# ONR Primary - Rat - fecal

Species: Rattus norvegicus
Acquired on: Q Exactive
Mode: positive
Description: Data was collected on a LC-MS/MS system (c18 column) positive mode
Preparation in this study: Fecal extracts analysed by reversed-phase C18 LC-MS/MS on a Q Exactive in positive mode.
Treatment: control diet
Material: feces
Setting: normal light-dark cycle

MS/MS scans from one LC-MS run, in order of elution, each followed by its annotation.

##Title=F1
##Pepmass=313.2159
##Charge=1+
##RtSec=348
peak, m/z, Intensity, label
1, 67.055, 4, C5H7+
2, 74.002, 4, 
3, 81.070, 9, C6H9+
4, 119.086, 30, C9H11+
5, 145.101, 7, C11H13+
6, 157.101, 9, C12H13+
7, 159.081, 9, C11H11O+
8, 171.117, 28, C13H15+
9, 183.116, 9, C14H15+
10, 185.096, 25, C13H13O+
11, 199.149, 5, C15H19+
12, 240.916, 5, 
13, 249.099, 5, 
14, 267.175, 11, C19H23O+
15, 313.216, 100, precursor
END
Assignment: Composition C21H29O2+; not identified further.

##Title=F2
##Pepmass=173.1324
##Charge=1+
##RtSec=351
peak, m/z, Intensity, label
1, 57.070, 6, C4H9+
2, 59.050, 9, 
3, 63.030, 5, 
4, 122.019, 22, 
5, 130.966, 11, 
6, 131.086, 90, C10H11+
7, 145.101, 8, C11H13+
8, 148.977, 12, 
9, 149.941, 10, 
10, 150.014, 26, 
11, 173.133, 100, precursor
END
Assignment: Composition C13H17+; not identified further.

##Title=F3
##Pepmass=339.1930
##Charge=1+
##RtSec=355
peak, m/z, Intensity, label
1, 211.148, 4, C16H19+
2, 253.195, 11, C19H25+
3, 299.200, 8, C20H27O2+
4, 321.182, 100, C20H26NaO2+
5, 321.257, 5, 
6, 322.186, 10, 
7, 339.194, 17, precursor
END
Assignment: Likely formula C20H28O3 ([M+Na]+, ion C20H28NaO3+).
Ranked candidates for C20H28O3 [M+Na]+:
- CC(C)(O)c1ccc2c(c1)CCC1C(C)(C(=O)O)CCCC21C: 47%
- CC(C)c1ccc2c(c1)C(O)CC1C(C)(C(=O)O)CCCC21C: 10%
- something else: 43%

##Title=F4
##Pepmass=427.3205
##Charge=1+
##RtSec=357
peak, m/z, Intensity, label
1, 81.070, 7, C6H9+
2, 95.085, 6, C7H11+
3, 107.085, 5, C8H11+
4, 109.101, 7, C8H13+
5, 121.101, 6, C9H13+
6, 135.117, 6, C10H15+
7, 145.101, 5, C11H13+
8, 149.096, 100, C10H13O+
9, 161.132, 6, C12H17+
10, 409.311, 10, C28H41O2+
END
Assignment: Composition C28H43O3+; not identified further.

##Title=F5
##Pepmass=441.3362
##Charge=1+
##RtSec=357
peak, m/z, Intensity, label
1, 69.918, 6, 
2, 81.070, 13, C6H9+
3, 93.070, 11, C7H9+
4, 95.086, 10, C7H11+
5, 98.984, 9, 
6, 107.085, 7, C8H11+
7, 109.101, 13, C8H13+
8, 119.085, 8, C9H11+
9, 121.101, 11, C9H13+
10, 123.117, 9, C9H15+
11, 133.100, 10, C10H13+
12, 135.117, 6, C10H15+
13, 145.101, 7, C11H13+
14, 149.096, 100, C10H13O+
15, 155.011, 38, 
16, 165.091, 10, C10H13O2+
17, 171.118, 6, C13H15+
18, 189.128, 23, C13H17O+
19, 241.194, 8, 
20, 383.208, 8, 
21, 397.074, 6, 
22, 423.324, 11, 
END
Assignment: Composition C29H45O3+; not identified further.
Ranked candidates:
- 13'-hydroxy-alpha-tocotrienol, CC(=CCCC(C)=CCCC(C)=CCCC1(C)CCc2c(C)c(O)c(C)c(C)c2O1)CO as [M+H]+: 10%
- CC(C)C1=C2C3CCC4C(C)(CCC5C(C)(C)C(O)CCC54C)C3CCC2(C=O)CC1=O as [M+H]+: 6%
- CC(=CCCC(C)=CCCC(C)=CCCC(C)(O)CCc1c(C)c(O)c(C)c(C)c1O)CO as [M+H-H2O]+: 4%
- CC1C(=O)CCC2C3(C)CCC4CC5CC(C)(C)CCC5(C)CC4(C)C3C(=O)CC12C=O as [M+H]+: 3%
- something else: 77%

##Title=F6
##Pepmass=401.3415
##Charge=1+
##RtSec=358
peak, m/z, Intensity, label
1, 69.070, 6, C5H9+
2, 80.948, 29, 
3, 81.070, 17, C6H9+
4, 93.070, 6, C7H9+
5, 95.086, 18, C7H11+
6, 107.086, 7, C8H11+
7, 109.101, 7, C8H13+
8, 119.086, 7, C9H11+
9, 121.101, 6, C9H13+
10, 131.085, 6, C10H11+
11, 135.117, 7, C10H15+
12, 145.102, 7, C11H13+
13, 149.096, 100, C10H13O+
14, 149.133, 9, C11H17+
15, 159.116, 18, C12H15+
16, 161.132, 6, C12H17+
17, 187.148, 7, C14H19+
18, 213.164, 9, C16H21+
19, 227.181, 8, 
20, 253.196, 6, 
21, 383.333, 65, C27H43O+
22, 401.344, 10, precursor
END
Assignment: Composition C27H45O2+; not identified further.
Ranked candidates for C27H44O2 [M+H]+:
- 25-Hydroxytachysterol 3, CC1=C(C=CC2=CCCC3(C)C2CCC3C(C)CCCC(C)(C)O)CC(O)CC1: 8%
- cholesta-5,7-dien-3beta,25-diol, CC(CCCC(C)(C)O)C1CCC2C3=CC=C4CC(O)CCC4(C)C3CCC21C: 6%
- 27alpha-Hydroxy-8-dehydrocholesterol, CC(CO)CCCC(C)C1CCC2C3=C(CCC21C)C1(C)CCC(O)CC1=CC3: 5%
- something else: 81%

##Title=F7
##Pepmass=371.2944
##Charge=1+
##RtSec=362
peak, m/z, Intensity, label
1, 81.070, 39, C6H9+
2, 93.070, 16, C7H9+
3, 95.086, 38, C7H11+
4, 107.085, 28, C8H11+
5, 109.101, 21, C8H13+
6, 115.075, 23, C6H11O2+
7, 119.086, 27, C9H11+
8, 121.101, 26, C9H13+
9, 133.101, 29, C10H13+
10, 135.117, 50, C10H15+
11, 147.117, 38, C11H15+
12, 149.097, 17, C10H13O+
13, 149.133, 35, C11H17+
14, 159.118, 14, C12H15+
15, 161.133, 66, C12H17+
16, 175.147, 22, C13H19+
17, 187.149, 13, C14H19+
18, 189.164, 25, C14H21+
19, 201.165, 13, C15H21+
20, 215.179, 17, C16H23+
21, 235.170, 13, C15H23O2+
22, 371.295, 100, precursor
END
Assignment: Composition C25H39O2+; not identified further.

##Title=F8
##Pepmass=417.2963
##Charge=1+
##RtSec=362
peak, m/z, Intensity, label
1, 60.045, 8, C2H6NO+
2, 81.070, 8, C6H9+
3, 83.085, 6, C6H11+
4, 95.085, 5, C7H11+
5, 97.101, 6, C7H13+
6, 106.050, 48, C3H8NO3+
7, 107.086, 4, C8H11+
8, 109.102, 7, C8H13+
9, 116.034, 22, C4H6NO3+
10, 145.061, 100, C5H9N2O3+
11, 149.096, 16, C10H13O+
12, 149.132, 5, C11H17+
13, 163.071, 5, C5H11N2O4+
14, 165.091, 7, C10H13O2+
15, 237.221, 21, C16H29O+
16, 238.224, 4, 
17, 266.248, 6, C17H32NO+
18, 284.260, 8, 
19, 312.252, 18, 
20, 381.277, 14, C21H37N2O4+
21, 399.286, 18, C21H39N2O5+
END
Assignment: Likely formula C21H40N2O6 ([M+H]+, ion C21H41N2O6+). Likely class: Carboxylic acids and derivatives.
Ranked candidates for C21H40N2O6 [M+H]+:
- CCCCCCCCCCCCCC(O)CC(=O)NCC(=O)NC(CO)C(=O)O (in silico): 15%
- CC(C)CCCCCCCCCCC(O)CC(=O)NCC(=O)NC(CO)C(=O)O (in silico): 6%
- something else: 79%
